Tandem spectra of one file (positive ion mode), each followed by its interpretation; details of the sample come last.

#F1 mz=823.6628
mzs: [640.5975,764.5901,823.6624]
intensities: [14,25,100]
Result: C46H93N2NaO6P+; most likely C46H93N2O6P as [M+Na]+. No structure assigned. Class: Sphingolipids. tR 489 s.

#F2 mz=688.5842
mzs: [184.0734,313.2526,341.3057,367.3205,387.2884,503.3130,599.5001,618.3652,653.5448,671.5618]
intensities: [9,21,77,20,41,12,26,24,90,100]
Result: C43H78NO5+; most likely C43H74O5 as [M+NH4]+. No structure assigned. Class: Glycerolipids. tR 488 s.

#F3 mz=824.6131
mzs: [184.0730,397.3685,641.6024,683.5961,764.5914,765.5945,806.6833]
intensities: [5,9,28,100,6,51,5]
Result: phosphatidylethanolamine; PE 42:4; C47H86NO8P; [M+H]+. Only the total of carbons and double bonds is known. tR 486 s.

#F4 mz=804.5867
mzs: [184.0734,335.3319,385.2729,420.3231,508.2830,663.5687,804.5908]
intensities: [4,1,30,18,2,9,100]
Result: Composition C47H83NO7P+; not identified further. Class: Glycerophospholipids. tR 465 s.

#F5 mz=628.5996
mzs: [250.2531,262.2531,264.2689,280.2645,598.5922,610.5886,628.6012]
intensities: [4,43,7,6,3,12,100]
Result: C42H78NO2+; most likely C42H79NO3 as [M+H-H2O]+. No structure assigned. tR 485 s.

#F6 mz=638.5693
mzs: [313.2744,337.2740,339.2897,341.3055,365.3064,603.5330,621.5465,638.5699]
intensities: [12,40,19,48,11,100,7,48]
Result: Assigned ions: 603.5330 C39H71O4+, 341.3055 C21H41O3+. diacylglycerol; DG 36:2; C39H72O5; [M+NH4]+. tR 483 s.

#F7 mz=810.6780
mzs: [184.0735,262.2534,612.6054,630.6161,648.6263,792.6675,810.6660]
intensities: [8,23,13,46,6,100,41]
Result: C48H92NO8+; most likely C48H91NO8 as [M+H]+. No structure assigned. Class: Sphingolipids. tR 481 s.

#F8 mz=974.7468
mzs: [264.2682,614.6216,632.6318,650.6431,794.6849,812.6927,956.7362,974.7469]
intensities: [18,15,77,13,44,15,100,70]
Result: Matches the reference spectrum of Hex2Cer 18:1;O2/24:0: C54H103NO13, ion [M+H]+. (dihexosylceramide). tR 479 s.

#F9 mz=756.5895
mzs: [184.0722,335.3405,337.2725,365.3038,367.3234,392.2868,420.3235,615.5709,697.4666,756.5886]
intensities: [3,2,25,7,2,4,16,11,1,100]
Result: Composition C43H83NO7P+; not identified further. Class: Glycerophospholipids. tR 475 s.

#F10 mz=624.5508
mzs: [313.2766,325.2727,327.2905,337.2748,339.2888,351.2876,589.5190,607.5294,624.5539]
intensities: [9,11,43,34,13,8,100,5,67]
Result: DG 35:2, C38H70O5, [M+NH4]+; diacylglycerol by its class-specific fragments. Only the total of carbons and double bonds is known. tR 467 s.

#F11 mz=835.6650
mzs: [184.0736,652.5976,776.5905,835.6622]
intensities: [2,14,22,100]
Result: Lipid SM 42:2;O2 (C47H93N2O6P, [M+Na]+); chains and positions are not fixed. tR 475 s.

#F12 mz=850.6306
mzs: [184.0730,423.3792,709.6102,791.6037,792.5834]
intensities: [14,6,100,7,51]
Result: Precursor ion composition C49H89NO8P+; no structure assigned. tR 487 s.

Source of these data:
Species: Mus musculus
Run details: enos background: +/+; genotype: db/m; health: control; material: kidney
Title: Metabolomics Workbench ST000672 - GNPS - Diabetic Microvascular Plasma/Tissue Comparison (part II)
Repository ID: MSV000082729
